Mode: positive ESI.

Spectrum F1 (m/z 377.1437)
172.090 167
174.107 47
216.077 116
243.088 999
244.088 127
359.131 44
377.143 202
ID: Best structure, with high confidence: Riboflavin, Cc1cc2nc3c(=O)[nH]c(=O)nc-3n(CC(O)C(O)C(O)CO)c2cc1C (C17H20N4O6, [M+H]+). Likely class: Pteridines and derivatives. Retention time: 165 s.
Chance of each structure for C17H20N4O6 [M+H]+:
Riboflavin, Cc1cc2nc3c(=O)[nH]c(=O)nc-3n(CC(O)C(O)C(O)CO)c2cc1C: 0.91
something else: 0.09
Peaks:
216.077 = C11H10N3O2+ loss of C6H11NO4
244.088 = C16H10N3+ loss of CH11NO6
377.143 = C17H21N4O6+ precursor

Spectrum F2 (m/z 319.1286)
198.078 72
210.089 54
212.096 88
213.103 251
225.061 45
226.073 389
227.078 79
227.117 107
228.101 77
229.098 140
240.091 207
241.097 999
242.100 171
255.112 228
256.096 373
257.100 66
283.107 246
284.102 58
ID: Likely formula C16H18N2O5 ([M+H]+, ion C16H19N2O5+). Retention time: 199 s.
Chance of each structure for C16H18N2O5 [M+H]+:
C=CC1=C(C)C(O)(C=C2NC(=O)C(CCC(=O)O)=C2C)NC1=O: 0.10
C=CC1=C(C)C(=O)NC1(O)C=C1NC(=O)C(CCC(=O)O)=C1C: 0.08
C=CC1=C(C)C(=O)NC1=CC1(O)NC(=O)C(CCC(=O)O)=C1C: 0.05
something else: 0.77
Peaks:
213.103 = C13H13N2O+ loss of C3H6O4
227.117 = C14H15N2O+ loss of C2H4O4
228.101 = C14H14NO2+ loss of C2H5NO3
229.098 = C13H13N2O2+ loss of C3H6O3
241.097 = C14H13N2O2+ loss of C2H6O3
255.112 = C15H15N2O2+ loss of CH2O2 + H2O
256.096 = C15H14NO3+ loss of CH5NO2
283.107 = C16H15N2O3+ loss of 2 H2O

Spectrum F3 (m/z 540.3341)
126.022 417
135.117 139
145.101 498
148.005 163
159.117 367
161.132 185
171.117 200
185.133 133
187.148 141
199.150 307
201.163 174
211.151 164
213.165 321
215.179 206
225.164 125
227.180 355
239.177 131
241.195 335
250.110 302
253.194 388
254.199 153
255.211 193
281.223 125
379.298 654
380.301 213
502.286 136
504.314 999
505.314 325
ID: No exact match. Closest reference: (((3a,7a,14a)-3,7,14-trihydroxy-24-oxocholan-24-yl)amino)ethanesulfonic acid, CC(CCC(=O)NCCS(=O)(=O)O)C1CCC2(O)C3C(O)CC4CC(O)CCC4(C)C3CCC12C ([M+H-H2O]+ 498.2884), shifted by +42.0470 (+C3H6). That gives C29H50NO6S+. Treat the relationship as a lead only. Retention time: 295 s.
Peaks:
126.022 = C2H8NO3S+
145.101 = C11H13+
159.117 = C12H15+
161.132 = C12H17+
171.117 = C13H15+
185.133 = C14H17+
187.148 = C14H19+
199.150 = C12H23S+
201.163 = C15H21+
211.151 = C13H23S+
213.165 = C16H21+
215.179 = C16H23+
225.164 = C17H21+
227.180 = C17H23+
241.195 = C18H25+
250.110 = C10H20NO4S+
253.194 = C19H25+
255.211 = C19H27+
379.298 = C27H39O+ loss of C2H11NO5S
504.314 = C29H46NO4S+ loss of 2 H2O

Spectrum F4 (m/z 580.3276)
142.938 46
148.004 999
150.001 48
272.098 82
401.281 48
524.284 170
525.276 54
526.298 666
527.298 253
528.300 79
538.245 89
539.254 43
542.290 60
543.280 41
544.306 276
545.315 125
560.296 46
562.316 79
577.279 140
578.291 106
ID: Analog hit: a known compound | CC(CCC(O)C(C)C(=O)NCCS(=O)(=O)O)C1CCC2C3C(O)CC4CC(O)CCC4(C)C3CC(O)C12C | [M+Na]+ | delta -15.9949 | -O. That gives C29H51NO7S ([M+Na]+). The scaffold is a hypothesis. Retention time: 287 s.
Peaks:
527.298 = C26H48NaO7S+ loss of C3H3N
562.316 = C29H49NNaO6S+ loss of H2O

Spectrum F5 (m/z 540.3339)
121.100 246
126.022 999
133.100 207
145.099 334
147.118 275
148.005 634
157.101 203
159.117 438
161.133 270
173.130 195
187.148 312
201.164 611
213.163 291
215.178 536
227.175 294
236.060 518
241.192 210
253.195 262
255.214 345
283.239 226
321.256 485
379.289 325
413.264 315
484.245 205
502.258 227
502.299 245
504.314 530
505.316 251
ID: The ion is C29H50NO6S+. Likely class: Steroids and steroid derivatives. Retention time: 298 s.
Peaks:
121.100 = C9H13+
126.022 = C2H8NO3S+
133.100 = C10H13+
148.005 = C4H6NO3S+
157.101 = C12H13+
159.117 = C12H15+
161.133 = C12H17+
187.148 = C14H19+
201.164 = C15H21+
213.163 = C16H21+
215.178 = C16H23+
236.060 = C8H14NO5S+
253.195 = C19H25+
255.214 = C16H31S+
283.239 = C21H31+
379.289 = C20H43O4S+ loss of C9H7NO2
504.314 = C29H46NO4S+ loss of 2 H2O

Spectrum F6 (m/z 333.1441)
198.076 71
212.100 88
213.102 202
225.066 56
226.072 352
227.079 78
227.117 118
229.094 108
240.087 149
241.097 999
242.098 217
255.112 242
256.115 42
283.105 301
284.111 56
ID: Likely formula C17H20N2O5 ([M+H]+, ion C17H21N2O5+). Retention time: 222 s.
Peaks:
198.076 = C9H12NO4+ loss of C8H9NO
213.102 = C13H13N2O+ loss of C4H8O4
226.072 = C10H12NO5+ loss of C7H9N
227.117 = C14H15N2O+ loss of C3H6O4
240.087 = C11H14NO5+ loss of C6H7N
241.097 = C14H13N2O2+ loss of C3H8O3
255.112 = C15H15N2O2+ loss of C2H6O3
283.105 = C16H15N2O3+ loss of CH6O2

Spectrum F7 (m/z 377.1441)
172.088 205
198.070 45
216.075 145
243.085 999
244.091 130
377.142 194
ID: Best structure, with high confidence: Riboflavin, Cc1cc2nc3c(=O)[nH]c(=O)nc-3n(CC(O)C(O)C(O)CO)c2cc1C (C17H20N4O6, [M+H]+). Likely class: Pteridines and derivatives. Retention time: 166 s.
Chance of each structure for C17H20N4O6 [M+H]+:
Riboflavin, Cc1cc2nc3c(=O)[nH]c(=O)nc-3n(CC(O)C(O)C(O)CO)c2cc1C: 0.94
something else: 0.06
Peaks:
216.075 = C11H10N3O2+ loss of C6H11NO4
377.142 = C17H21N4O6+ precursor

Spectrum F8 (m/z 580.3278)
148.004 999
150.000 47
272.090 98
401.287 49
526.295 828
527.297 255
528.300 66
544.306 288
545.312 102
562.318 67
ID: Level 3: related to the [M+Na]+ ion of (((3a,7a,14a)-3,7,14-trihydroxy-24-oxocholan-24-yl)amino)ethanesulfonic acid, CC(CCC(=O)NCCS(=O)(=O)O)C1CCC2(O)C3C(O)CC4CC(O)CCC4(C)C3CCC12C, with +C3H6 (+42.0470 Da). That gives C29H51NO7S ([M+Na]+). The scaffold is a hypothesis. Retention time: 289 s.
Peaks:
562.318 = C29H49NNaO6S+ loss of H2O

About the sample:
Source given for the study: animalia
Instrument: maXis
Preparation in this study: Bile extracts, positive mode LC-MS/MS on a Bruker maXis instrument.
Material: bile
Method: positive mode LC-MS/MS, maXis
Data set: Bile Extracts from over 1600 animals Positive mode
